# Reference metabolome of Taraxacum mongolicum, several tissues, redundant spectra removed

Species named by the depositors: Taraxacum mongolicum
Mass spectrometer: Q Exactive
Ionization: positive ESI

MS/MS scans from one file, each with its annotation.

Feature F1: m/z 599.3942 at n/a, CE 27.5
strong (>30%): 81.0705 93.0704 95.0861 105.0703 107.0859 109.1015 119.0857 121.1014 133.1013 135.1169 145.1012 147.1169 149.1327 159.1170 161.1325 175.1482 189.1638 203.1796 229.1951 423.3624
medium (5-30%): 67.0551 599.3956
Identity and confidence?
Ion formula C36H55O7+; adduct and structure open. Estimated probability 1.00.
Peaks: m/z 67.0551 C5H7+; m/z 81.0705 C6H9+; m/z 93.0704 C7H9+; m/z 95.0861 C7H11+; m/z 105.0703 C8H9+; m/z 107.0859 C8H11+; m/z 109.1015 C8H13+; m/z 119.0857 C9H11+; m/z 121.1014 C9H13+; m/z 133.1013 C10H13+; m/z 135.1169 C10H15+; m/z 145.1012 C11H13+; m/z 147.1169 C11H15+; m/z 149.1327 C11H17+; m/z 159.1170 C12H15+; m/z 161.1325 C12H17+; m/z 175.1482 C13H19+; m/z 189.1638 C14H21+; m/z 203.1796 C15H23+; m/z 229.1951 C17H25+; m/z 423.3624 C30H47O+; m/z 599.3956 C36H55O7+ precursor

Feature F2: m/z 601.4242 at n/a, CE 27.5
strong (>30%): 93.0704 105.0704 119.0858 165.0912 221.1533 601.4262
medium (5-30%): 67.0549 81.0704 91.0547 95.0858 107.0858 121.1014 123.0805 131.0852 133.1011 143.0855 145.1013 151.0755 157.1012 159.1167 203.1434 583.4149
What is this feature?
Ion formula C40H57O4+; adduct and structure open. Class: Prenol lipids. Estimated probability 0.98.
Peaks: m/z 67.0549 C5H7+; m/z 81.0704 C6H9+; m/z 91.0547 C7H7+; m/z 93.0704 C7H9+; m/z 95.0858 C7H11+; m/z 105.0704 C8H9+; m/z 107.0858 C8H11+; m/z 119.0858 C9H11+; m/z 121.1014 C9H13+; m/z 123.0805 C8H11O+; m/z 131.0852 C10H11+; m/z 133.1011 C10H13+; m/z 143.0855 C11H11+; m/z 145.1013 C11H13+; m/z 151.0755 C9H11O2+; m/z 157.1012 C12H13+; m/z 159.1167 C12H15+; m/z 165.0912 C10H13O2+; m/z 203.1434 C14H19O+; m/z 221.1533 C14H21O2+; m/z 583.4149 C40H55O3+ (loss of H2O); m/z 601.4262 C40H57O4+ precursor

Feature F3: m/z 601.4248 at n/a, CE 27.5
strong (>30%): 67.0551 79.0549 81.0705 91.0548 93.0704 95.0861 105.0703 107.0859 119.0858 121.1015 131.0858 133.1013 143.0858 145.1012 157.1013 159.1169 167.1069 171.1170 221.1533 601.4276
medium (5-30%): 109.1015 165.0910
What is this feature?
Ion formula C40H57O4+; adduct and structure open. Class: Prenol lipids. Estimated probability 0.99.
Peaks: m/z 67.0551 C5H7+; m/z 79.0549 C6H7+; m/z 81.0705 C6H9+; m/z 91.0548 C7H7+; m/z 93.0704 C7H9+; m/z 95.0861 C7H11+; m/z 105.0703 C8H9+; m/z 107.0859 C8H11+; m/z 109.1015 C8H13+; m/z 119.0858 C9H11+; m/z 121.1015 C9H13+; m/z 131.0858 C10H11+; m/z 133.1013 C10H13+; m/z 143.0858 C11H11+; m/z 145.1012 C11H13+; m/z 157.1013 C12H13+; m/z 159.1169 C12H15+; m/z 165.0910 C10H13O2+; m/z 167.1069 C10H15O2+; m/z 171.1170 C13H15+; m/z 221.1533 C14H21O2+; m/z 601.4276 C40H57O4+ precursor

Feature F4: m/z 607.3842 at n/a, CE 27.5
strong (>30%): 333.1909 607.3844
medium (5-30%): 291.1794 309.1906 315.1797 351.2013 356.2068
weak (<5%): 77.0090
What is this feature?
Unknown.

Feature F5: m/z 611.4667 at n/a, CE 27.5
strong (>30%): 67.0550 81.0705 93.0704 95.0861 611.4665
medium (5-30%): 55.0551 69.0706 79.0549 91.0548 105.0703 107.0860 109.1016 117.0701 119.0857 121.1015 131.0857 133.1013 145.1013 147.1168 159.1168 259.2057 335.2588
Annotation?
Ion formula C39H63O5+; adduct and structure open. Estimated probability 0.99.
Peaks: m/z 55.0551 C4H7+; m/z 67.0550 C5H7+; m/z 69.0706 C5H9+; m/z 79.0549 C6H7+; m/z 81.0705 C6H9+; m/z 91.0548 C7H7+; m/z 93.0704 C7H9+; m/z 95.0861 C7H11+; m/z 105.0703 C8H9+; m/z 107.0860 C8H11+; m/z 109.1016 C8H13+; m/z 117.0701 C9H9+; m/z 119.0857 C9H11+; m/z 121.1015 C9H13+; m/z 131.0857 C10H11+; m/z 133.1013 C10H13+; m/z 145.1013 C11H13+; m/z 147.1168 C11H15+; m/z 159.1168 C12H15+; m/z 259.2057 C18H27O+; m/z 335.2588 C21H35O3+; m/z 611.4665 C39H63O5+ precursor

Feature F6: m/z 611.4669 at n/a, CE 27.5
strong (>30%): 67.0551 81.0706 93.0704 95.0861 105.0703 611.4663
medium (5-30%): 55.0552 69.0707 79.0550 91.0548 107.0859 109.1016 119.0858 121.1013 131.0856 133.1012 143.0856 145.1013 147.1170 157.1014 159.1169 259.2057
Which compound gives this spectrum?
Ion formula C39H63O5+; adduct and structure open. Estimated probability 0.99.
Peaks: m/z 55.0552 C4H7+; m/z 67.0551 C5H7+; m/z 69.0707 C5H9+; m/z 79.0550 C6H7+; m/z 81.0706 C6H9+; m/z 91.0548 C7H7+; m/z 93.0704 C7H9+; m/z 95.0861 C7H11+; m/z 105.0703 C8H9+; m/z 107.0859 C8H11+; m/z 109.1016 C8H13+; m/z 119.0858 C9H11+; m/z 121.1013 C9H13+; m/z 131.0856 C10H11+; m/z 133.1012 C10H13+; m/z 143.0856 C11H11+; m/z 145.1013 C11H13+; m/z 147.1170 C11H15+; m/z 157.1014 C12H13+; m/z 159.1169 C12H15+; m/z 259.2057 C18H27O+; m/z 611.4663 C39H63O5+ precursor

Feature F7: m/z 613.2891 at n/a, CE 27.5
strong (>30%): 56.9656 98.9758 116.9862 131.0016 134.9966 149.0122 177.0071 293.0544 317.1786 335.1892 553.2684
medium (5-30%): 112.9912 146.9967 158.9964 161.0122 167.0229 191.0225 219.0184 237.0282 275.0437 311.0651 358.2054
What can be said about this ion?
Unassigned.

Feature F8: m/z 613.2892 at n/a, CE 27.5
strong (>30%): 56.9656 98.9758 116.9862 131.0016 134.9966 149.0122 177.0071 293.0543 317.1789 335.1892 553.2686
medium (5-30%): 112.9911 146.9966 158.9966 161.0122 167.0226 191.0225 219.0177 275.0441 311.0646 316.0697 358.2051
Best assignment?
No annotation.

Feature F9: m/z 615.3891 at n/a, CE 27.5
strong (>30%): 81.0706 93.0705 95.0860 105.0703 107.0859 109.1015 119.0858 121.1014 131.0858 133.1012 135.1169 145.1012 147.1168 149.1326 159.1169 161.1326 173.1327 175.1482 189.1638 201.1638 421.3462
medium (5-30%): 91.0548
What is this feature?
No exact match. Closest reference: a known compound, CC(=O)OCC1(C)C(OC(C)=O)CCC2(C)CC3CCC4=C(CC(=O)C5C4(C)CCC(OC(C)=O)C5(C)C)CC3(C)CC21 ([M+H]+ 599.3942), shifted by +15.9949 (+O). Likely C36H54O8, observed as [M+H]+. Probably an extra oxygen (hydroxylated or oxidized form); the site is not known. Treat the relationship as a lead only.
Peaks: m/z 81.0706 C6H9+; m/z 93.0705 C7H9+; m/z 95.0860 C7H11+; m/z 105.0703 C8H9+; m/z 107.0859 C8H11+; m/z 109.1015 C8H13+; m/z 119.0858 C9H11+; m/z 121.1014 C9H13+; m/z 131.0858 C10H11+; m/z 133.1012 C10H13+; m/z 135.1169 C10H15+; m/z 145.1012 C11H13+; m/z 147.1168 C11H15+; m/z 149.1326 C11H17+; m/z 159.1169 C12H15+; m/z 161.1326 C12H17+; m/z 173.1327 C13H17+; m/z 175.1482 C13H19+; m/z 189.1638 C14H21+; m/z 201.1638 C15H21+; m/z 421.3462 C30H45O+

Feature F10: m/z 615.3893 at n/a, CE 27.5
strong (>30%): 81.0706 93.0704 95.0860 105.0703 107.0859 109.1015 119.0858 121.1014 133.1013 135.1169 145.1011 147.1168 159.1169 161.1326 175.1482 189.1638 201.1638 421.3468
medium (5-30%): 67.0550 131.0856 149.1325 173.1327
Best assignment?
Level 3: related to the [M+H]+ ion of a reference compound, CC(=O)OCC1(C)C(OC(C)=O)CCC2(C)CC3CCC4=C(CC(=O)C5C4(C)CCC(OC(C)=O)C5(C)C)CC3(C)CC21, with +O (+15.9949 Da). So [M+H]+ of C36H54O8. Likely change: an extra oxygen (hydroxylated or oxidized form). The formula is firmer than the structure.
Peaks: m/z 81.0706 C6H9+; m/z 93.0704 C7H9+; m/z 95.0860 C7H11+; m/z 105.0703 C8H9+; m/z 107.0859 C8H11+; m/z 109.1015 C8H13+; m/z 119.0858 C9H11+; m/z 121.1014 C9H13+; m/z 131.0856 C10H11+; m/z 133.1013 C10H13+; m/z 135.1169 C10H15+; m/z 145.1011 C11H13+; m/z 147.1168 C11H15+; m/z 149.1325 C11H17+; m/z 159.1169 C12H15+; m/z 161.1326 C12H17+; m/z 173.1327 C13H17+; m/z 175.1482 C13H19+; m/z 189.1638 C14H21+; m/z 201.1638 C15H21+; m/z 421.3468 C30H45O+

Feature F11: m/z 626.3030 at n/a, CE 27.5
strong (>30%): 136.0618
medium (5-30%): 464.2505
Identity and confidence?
Unknown.

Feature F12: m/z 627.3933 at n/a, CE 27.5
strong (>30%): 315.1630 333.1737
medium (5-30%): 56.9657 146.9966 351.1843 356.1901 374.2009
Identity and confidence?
Unknown.

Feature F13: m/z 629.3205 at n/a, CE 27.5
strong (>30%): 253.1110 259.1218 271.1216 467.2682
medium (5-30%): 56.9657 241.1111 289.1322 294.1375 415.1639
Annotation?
Unassigned.

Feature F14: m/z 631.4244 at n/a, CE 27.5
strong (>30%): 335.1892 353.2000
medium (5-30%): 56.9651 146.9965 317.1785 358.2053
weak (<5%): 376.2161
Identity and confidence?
Unassigned.

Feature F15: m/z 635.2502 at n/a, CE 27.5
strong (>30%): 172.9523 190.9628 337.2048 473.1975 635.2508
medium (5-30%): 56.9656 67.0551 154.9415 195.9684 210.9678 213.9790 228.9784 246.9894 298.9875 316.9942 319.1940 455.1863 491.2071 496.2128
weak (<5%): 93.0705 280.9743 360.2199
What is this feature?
No confident match or formula.

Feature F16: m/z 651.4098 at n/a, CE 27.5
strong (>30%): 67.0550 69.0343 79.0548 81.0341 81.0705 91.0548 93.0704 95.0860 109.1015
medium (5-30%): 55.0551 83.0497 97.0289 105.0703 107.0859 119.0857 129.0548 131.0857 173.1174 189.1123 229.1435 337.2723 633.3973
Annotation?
Ion formula C36H59O10+; adduct and structure open. Estimated probability 0.99.
Peaks: m/z 55.0551 C4H7+; m/z 67.0550 C5H7+; m/z 69.0343 C4H5O+; m/z 79.0548 C6H7+; m/z 81.0341 C5H5O+; m/z 81.0705 C6H9+; m/z 83.0497 C5H7O+; m/z 91.0548 C7H7+; m/z 93.0704 C7H9+; m/z 95.0860 C7H11+; m/z 97.0289 C5H5O2+; m/z 105.0703 C8H9+; m/z 107.0859 C8H11+; m/z 109.1015 C8H13+; m/z 119.0857 C9H11+; m/z 129.0548 C6H9O3+; m/z 131.0857 C10H11+; m/z 173.1174 C9H17O3+; m/z 189.1123 C9H17O4+; m/z 229.1435 C12H21O4+

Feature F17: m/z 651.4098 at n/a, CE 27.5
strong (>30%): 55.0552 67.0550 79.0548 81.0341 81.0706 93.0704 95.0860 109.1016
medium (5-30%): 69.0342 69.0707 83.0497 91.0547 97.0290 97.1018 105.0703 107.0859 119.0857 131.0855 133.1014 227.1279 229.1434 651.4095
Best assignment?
Ion formula C36H59O10+; adduct and structure open. Estimated probability 0.99.
Peaks: m/z 55.0552 C4H7+; m/z 67.0550 C5H7+; m/z 69.0342 C4H5O+; m/z 69.0707 C5H9+; m/z 79.0548 C6H7+; m/z 81.0341 C5H5O+; m/z 81.0706 C6H9+; m/z 83.0497 C5H7O+; m/z 91.0547 C7H7+; m/z 93.0704 C7H9+; m/z 95.0860 C7H11+; m/z 97.0290 C5H5O2+; m/z 97.1018 C7H13+; m/z 105.0703 C8H9+; m/z 107.0859 C8H11+; m/z 109.1016 C8H13+; m/z 119.0857 C9H11+; m/z 131.0855 C10H11+; m/z 133.1014 C10H13+; m/z 227.1279 C12H19O4+; m/z 229.1434 C12H21O4+; m/z 651.4095 C36H59O10+ precursor

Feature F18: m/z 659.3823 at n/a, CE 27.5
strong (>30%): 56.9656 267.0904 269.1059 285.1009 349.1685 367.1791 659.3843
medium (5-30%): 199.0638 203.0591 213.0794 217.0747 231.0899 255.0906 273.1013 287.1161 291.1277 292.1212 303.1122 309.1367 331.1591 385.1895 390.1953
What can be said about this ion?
Unassigned.

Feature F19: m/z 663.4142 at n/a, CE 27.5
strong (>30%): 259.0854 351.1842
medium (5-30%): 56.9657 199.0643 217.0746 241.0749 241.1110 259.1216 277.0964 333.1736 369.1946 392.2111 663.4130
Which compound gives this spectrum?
No annotation.

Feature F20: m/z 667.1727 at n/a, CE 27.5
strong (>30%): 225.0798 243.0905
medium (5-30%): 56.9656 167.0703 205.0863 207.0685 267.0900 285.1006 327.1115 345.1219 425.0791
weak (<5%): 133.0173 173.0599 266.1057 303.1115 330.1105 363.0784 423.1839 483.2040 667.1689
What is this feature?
No confident match or formula.
